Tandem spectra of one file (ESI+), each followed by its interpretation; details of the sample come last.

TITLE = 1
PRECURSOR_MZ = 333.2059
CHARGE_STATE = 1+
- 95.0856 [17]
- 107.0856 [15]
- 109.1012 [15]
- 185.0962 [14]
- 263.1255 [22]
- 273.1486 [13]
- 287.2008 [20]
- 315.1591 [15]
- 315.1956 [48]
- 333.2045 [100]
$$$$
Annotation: The ion is C20H29O4+. Estimated probability 0.98. Eluted at 9.7 min.
Assigned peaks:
333.2045: C20H29O4+ (precursor)
315.1956: C20H27O3+
287.2008: C19H27O2+
273.1486: C17H21O3+
185.0962: C13H13O+
109.1012: C8H13+
107.0856: C8H11+
95.0856: C7H11+

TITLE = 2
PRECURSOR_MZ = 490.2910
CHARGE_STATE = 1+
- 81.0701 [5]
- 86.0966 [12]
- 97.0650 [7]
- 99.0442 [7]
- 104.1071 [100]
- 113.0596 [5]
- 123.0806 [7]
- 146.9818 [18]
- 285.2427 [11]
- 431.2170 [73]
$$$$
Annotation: Tentative: LPC 14:0 (C22H46NO7P, [M+Na]+). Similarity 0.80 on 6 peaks. Eluted at 9.7 min.
Assigned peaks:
431.2170: C19H37NaO7P+
285.2427: C17H33O3+
146.9818: C2H5NaO4P+
104.1071: C5H14NO+
86.0966: C5H12N+

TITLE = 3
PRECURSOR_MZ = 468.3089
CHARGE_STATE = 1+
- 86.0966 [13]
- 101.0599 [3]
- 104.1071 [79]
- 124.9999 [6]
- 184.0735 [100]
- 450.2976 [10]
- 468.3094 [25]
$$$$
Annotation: [M+H]+ of LPC 14:0, C22H46NO7P (rule-based lipid annotation). Branching and the place of the chain on the backbone are not determined. Eluted at 9.7 min.
Assigned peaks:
468.3094: C22H47NO7P+ (precursor)
450.2976: C22H45NO6P+
184.0735: C5H15NO4P+
124.9999: C2H6O4P+
104.1071: C5H14NO+
86.0966: C5H12N+

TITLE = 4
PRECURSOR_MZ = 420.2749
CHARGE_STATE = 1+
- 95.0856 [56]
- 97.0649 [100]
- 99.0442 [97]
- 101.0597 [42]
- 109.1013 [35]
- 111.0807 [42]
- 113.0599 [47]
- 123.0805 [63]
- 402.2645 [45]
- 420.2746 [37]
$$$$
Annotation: The ion is C24H38NO5+. Estimated probability 0.99. Eluted at 9.8 min.
Assigned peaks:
420.2746: C24H38NO5+ (precursor)
402.2645: C24H36NO4+
113.0599: C6H9O2+
111.0807: C7H11O+
109.1013: C8H13+
101.0597: C5H9O2+
99.0442: C5H7O2+
97.0649: C6H9O+
95.0856: C7H11+

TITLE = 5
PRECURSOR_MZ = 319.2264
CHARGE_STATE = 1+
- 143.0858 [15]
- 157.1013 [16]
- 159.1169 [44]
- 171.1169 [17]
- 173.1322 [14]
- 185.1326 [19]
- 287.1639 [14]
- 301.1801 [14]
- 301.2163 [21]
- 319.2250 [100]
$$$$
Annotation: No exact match. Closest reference: pregnenolone, CC(=O)C1CCC2C3CC=C4CC(O)CCC4(C)C3CCC12C ([M+H]+ 317.2475), shifted by +1.9793 (+O -CH2). That gives C20H30O3 ([M+H]+). Treat the relationship as a lead only. Eluted at 9.8 min.
Assigned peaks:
319.2250: C20H31O3+ (precursor)
301.2163: C20H29O2+
185.1326: C14H17+
173.1322: C13H17+
171.1169: C13H15+
159.1169: C12H15+
157.1013: C12H13+
143.0858: C11H11+

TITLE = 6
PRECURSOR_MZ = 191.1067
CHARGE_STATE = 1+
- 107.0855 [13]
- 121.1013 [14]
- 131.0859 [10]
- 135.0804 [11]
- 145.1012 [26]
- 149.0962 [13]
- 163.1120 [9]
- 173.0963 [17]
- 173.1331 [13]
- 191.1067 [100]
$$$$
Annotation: The ion is C12H15O2+. Estimated probability 1.00. Eluted at 9.9 min.
Assigned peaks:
191.1067: C12H15O2+ (precursor)
173.0963: C12H13O+
163.1120: C11H15O+
149.0962: C10H13O+
145.1012: C11H13+
135.0804: C9H11O+
131.0859: C10H11+
121.1013: C9H13+
107.0855: C8H11+

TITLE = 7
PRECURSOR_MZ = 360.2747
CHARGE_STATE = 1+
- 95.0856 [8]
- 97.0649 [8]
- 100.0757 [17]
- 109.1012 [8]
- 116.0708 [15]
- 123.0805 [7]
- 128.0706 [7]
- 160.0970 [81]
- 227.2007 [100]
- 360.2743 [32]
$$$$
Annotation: Likely formula C19H37NO5 ([M+H]+, ion C19H38NO5+). Estimated probability 0.92. Eluted at 9.9 min.
Assigned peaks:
360.2743: C19H38NO5+ (precursor)
227.2007: C14H27O2+
160.0970: C7H14NO3+
128.0706: C6H10NO2+
116.0708: C5H10NO2+
109.1012: C8H13+
100.0757: C5H10NO+
97.0649: C6H9O+
95.0856: C7H11+

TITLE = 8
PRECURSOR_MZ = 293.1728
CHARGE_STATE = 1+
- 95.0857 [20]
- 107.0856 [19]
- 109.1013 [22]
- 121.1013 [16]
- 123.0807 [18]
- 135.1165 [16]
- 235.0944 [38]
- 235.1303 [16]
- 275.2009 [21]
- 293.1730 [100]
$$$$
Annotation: Likely formula C15H26O4 ([M+Na]+, ion C15H26NaO4+). Estimated probability 0.94. Eluted at 10.0 min.
Assigned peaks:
293.1730: C15H26NaO4+ (precursor)
235.1303: C12H20NaO3+
235.0944: C11H16NaO4+
135.1165: C10H15+
121.1013: C9H13+
109.1013: C8H13+
107.0856: C8H11+
95.0857: C7H11+

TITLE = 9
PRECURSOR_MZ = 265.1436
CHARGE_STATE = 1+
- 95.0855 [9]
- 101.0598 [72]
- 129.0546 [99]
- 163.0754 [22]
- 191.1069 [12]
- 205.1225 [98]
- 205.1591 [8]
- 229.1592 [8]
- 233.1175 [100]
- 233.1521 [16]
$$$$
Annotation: Likely formula C15H20O4 ([M+H]+, ion C15H21O4+). Estimated probability 0.99. Eluted at 10.1 min.
Assigned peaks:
233.1175: C14H17O3+
205.1225: C13H17O2+
191.1069: C12H15O2+
163.0754: C10H11O2+
129.0546: C6H9O3+
101.0598: C5H9O2+
95.0855: C7H11+

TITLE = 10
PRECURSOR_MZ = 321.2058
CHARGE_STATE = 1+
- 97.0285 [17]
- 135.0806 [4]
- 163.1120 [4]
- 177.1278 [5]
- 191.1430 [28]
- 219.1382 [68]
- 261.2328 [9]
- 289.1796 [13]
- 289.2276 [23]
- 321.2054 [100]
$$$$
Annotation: The ion is C19H29O4+. Estimated probability 0.99. Eluted at 10.2 min.
Assigned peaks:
321.2054: C19H29O4+ (precursor)
289.1796: C18H25O3+
219.1382: C14H19O2+
191.1430: C13H19O+
177.1278: C12H17O+
163.1120: C11H15O+
135.0806: C9H11O+
97.0285: C5H5O2+

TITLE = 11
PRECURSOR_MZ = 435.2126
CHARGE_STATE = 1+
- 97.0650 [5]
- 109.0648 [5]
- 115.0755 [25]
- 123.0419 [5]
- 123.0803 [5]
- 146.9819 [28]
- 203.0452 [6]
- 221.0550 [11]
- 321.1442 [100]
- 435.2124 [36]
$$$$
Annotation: Likely formula C18H37O8P ([M+Na]+, ion C18H37NaO8P+). Estimated probability 0.92. Eluted at 10.2 min.
Assigned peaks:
435.2124: C18H37NaO8P+ (precursor)
321.1442: C12H27NaO6P+
221.0550: C6H15NaO5P+
203.0452: C6H13NaO4P+
146.9819: C2H5NaO4P+
123.0419: C5H8NaO2+
115.0755: C6H11O2+
109.0648: C7H9O+
97.0650: C6H9O+
Structure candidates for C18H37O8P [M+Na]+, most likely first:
bis(2-butoxyethyl) 2-(4-oxobutoxy)ethyl phosphate, CCCCOCCOP(=O)(OCCOCCCC)OCCOCCCC=O (0.11)
CCCCOCCOP(=O)(OCCOCCCC)OCCOC(=O)CCC (in silico) (0.08)
CCCCOCCOP(=O)(OCCOCCCC)OCCOC(=O)C(C)C (in silico) (0.03)
something else (0.78)

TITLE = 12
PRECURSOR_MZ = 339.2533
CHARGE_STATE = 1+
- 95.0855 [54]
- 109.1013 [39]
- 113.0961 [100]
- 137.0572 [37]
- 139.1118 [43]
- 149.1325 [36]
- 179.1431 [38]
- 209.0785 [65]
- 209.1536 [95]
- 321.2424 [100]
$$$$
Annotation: The ion is C20H35O4+. Estimated probability 1.00. Eluted at 10.2 min.
Assigned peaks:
321.2424: C20H33O3+
209.1536: C13H21O2+
179.1431: C12H19O+
149.1325: C11H17+
139.1118: C9H15O+
113.0961: C7H13O+
109.1013: C8H13+
95.0855: C7H11+

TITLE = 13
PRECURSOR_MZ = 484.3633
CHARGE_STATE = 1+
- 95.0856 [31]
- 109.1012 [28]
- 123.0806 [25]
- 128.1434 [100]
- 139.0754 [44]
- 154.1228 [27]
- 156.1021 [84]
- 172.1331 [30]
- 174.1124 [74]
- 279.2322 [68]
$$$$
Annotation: Tentative composition C27H50NO6+. Estimated probability 0.84. Eluted at 10.3 min.
Assigned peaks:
279.2322: C18H31O2+
174.1124: C8H16NO3+
172.1331: C9H18NO2+
156.1021: C8H14NO2+
154.1228: C9H16NO+
139.0754: C8H11O2+
128.1434: C8H18N+
109.1012: C8H13+
95.0856: C7H11+

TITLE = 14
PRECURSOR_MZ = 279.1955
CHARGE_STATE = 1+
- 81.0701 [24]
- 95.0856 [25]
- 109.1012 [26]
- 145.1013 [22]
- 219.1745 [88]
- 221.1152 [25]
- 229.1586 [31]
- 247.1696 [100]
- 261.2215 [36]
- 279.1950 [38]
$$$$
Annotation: The ion is C17H27O3+. Estimated probability 1.00. Eluted at 10.3 min.
Assigned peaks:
279.1950: C17H27O3+ (precursor)
247.1696: C16H23O2+
229.1586: C16H21O+
219.1745: C15H23O+
145.1013: C11H13+
109.1012: C8H13+
95.0856: C7H11+
81.0701: C6H9+

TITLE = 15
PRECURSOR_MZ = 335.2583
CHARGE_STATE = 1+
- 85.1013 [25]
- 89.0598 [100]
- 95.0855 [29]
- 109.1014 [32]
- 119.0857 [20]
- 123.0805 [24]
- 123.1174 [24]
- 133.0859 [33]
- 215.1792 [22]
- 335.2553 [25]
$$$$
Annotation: Likely formula C21H34O3 ([M+H]+, ion C21H35O3+). Estimated probability 0.93. Eluted at 10.4 min.
Assigned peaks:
335.2553: C21H35O3+ (precursor)
215.1792: C16H23+
123.1174: C9H15+
119.0857: C9H11+
109.1014: C8H13+
95.0855: C7H11+
85.1013: C6H13+
Structure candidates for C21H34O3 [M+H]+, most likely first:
CCC1(O)CC23CCC4C(C)(OC=O)CCCC4(C)C2CCC1C3 (0.10)
CCC(C)C(=O)OC1CC(O)C=C2C=CC(C)C(CCC(C)C)C21 (0.06)
CC(=O)OC1(C)CCCC2(C)C3CCC4CC3(CCC12)CC4(C)O (0.04)
COC(=O)C1(C)CCCC2(C)C3CCC4(C)CC3(CCC12)CC4O (0.03)
something else (0.77)

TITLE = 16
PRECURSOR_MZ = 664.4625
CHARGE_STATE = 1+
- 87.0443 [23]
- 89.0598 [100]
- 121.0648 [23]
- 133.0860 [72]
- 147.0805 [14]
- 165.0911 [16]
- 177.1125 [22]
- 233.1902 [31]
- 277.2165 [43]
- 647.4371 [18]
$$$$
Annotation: Level 3: related to the [M+NH4]+ ion of Nonoxynol-9, CCCCCCCCCc1ccc(OCCOCCOCCOCCOCCOCCOCCOCCOCCO)cc1, with +CH2O (+30.0106 Da). So [M+NH4]+ of C34H62O11. The link is tentative. Eluted at 10.4 min.
Assigned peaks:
647.4371: C34H63O11+
277.2165: C18H29O2+
177.1125: C8H17O4+
165.0911: C10H13O2+
147.0805: C10H11O+
133.0860: C6H13O3+
121.0648: C8H9O+
89.0598: C4H9O2+
87.0443: C4H7O2+

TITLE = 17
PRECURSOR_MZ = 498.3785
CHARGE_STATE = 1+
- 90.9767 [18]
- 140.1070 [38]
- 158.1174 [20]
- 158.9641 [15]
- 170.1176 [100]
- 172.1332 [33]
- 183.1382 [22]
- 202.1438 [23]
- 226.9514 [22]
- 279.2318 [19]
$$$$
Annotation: The ion is C28H52NO6+. Estimated probability 0.98. Eluted at 10.5 min.
Assigned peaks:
279.2318: C18H31O2+
202.1438: C10H20NO3+
183.1382: C11H19O2+
172.1332: C9H18NO2+
170.1176: C9H16NO2+
158.1174: C8H16NO2+
140.1070: C8H14NO+

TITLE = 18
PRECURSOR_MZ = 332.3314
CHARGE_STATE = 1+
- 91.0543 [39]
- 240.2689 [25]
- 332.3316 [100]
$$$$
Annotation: The ion is C23H42N+. Likely class: Benzene and substituted derivatives. Estimated probability 1.00. Eluted at 10.6 min.
Assigned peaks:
332.3316: C23H42N+ (precursor)
240.2689: C16H34N+
91.0543: C7H7+

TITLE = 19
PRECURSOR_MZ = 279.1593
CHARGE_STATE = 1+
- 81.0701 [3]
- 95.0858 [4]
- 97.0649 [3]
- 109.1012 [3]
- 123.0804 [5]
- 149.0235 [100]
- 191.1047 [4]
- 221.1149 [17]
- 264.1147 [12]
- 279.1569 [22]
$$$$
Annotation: [M+H]+ of C16H22O4. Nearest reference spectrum Dibutyl phthalate, CCCCOC(=O)c1ccccc1C(=O)OCCCC; the fit is partial, so an isomer is as likely. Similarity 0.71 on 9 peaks. Eluted at 10.6 min.
Assigned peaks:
279.1569: C16H23O4+ (precursor)
149.0235: C8H5O3+
109.1012: C8H13+
95.0858: C7H11+
81.0701: C6H9+

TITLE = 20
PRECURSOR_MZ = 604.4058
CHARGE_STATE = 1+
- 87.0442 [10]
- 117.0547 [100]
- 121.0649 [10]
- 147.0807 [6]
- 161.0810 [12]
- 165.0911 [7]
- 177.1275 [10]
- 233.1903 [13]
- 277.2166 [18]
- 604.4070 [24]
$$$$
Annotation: Likely formula C31H54O10 ([M+NH4]+, ion C31H58NO10+). Likely class: Benzene and substituted derivatives. Estimated probability 0.98. Eluted at 10.7 min.
Assigned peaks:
604.4070: C31H58NO10+ (precursor)
277.2166: C18H29O2+
233.1903: C16H25O+
177.1275: C12H17O+
165.0911: C10H13O2+
161.0810: C7H13O4+
147.0807: C10H11O+
121.0649: C8H9O+
117.0547: C5H9O3+
87.0442: C4H7O2+
Structure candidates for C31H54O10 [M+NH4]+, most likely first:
COC(=O)COCCOCCOCCOCCOCCOCCOCCOc1ccc(C(C)(C)CC(C)(C)C)cc1 (in silico) (0.17)
CCCCCCCCc1ccc(OCCOCCOCCOCCOCCOCCOCCOCC(=O)OC)cc1 (0.10)
something else (0.73)

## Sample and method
Source given for the study: environmental samples
MS platform: Q Exactive
Extract: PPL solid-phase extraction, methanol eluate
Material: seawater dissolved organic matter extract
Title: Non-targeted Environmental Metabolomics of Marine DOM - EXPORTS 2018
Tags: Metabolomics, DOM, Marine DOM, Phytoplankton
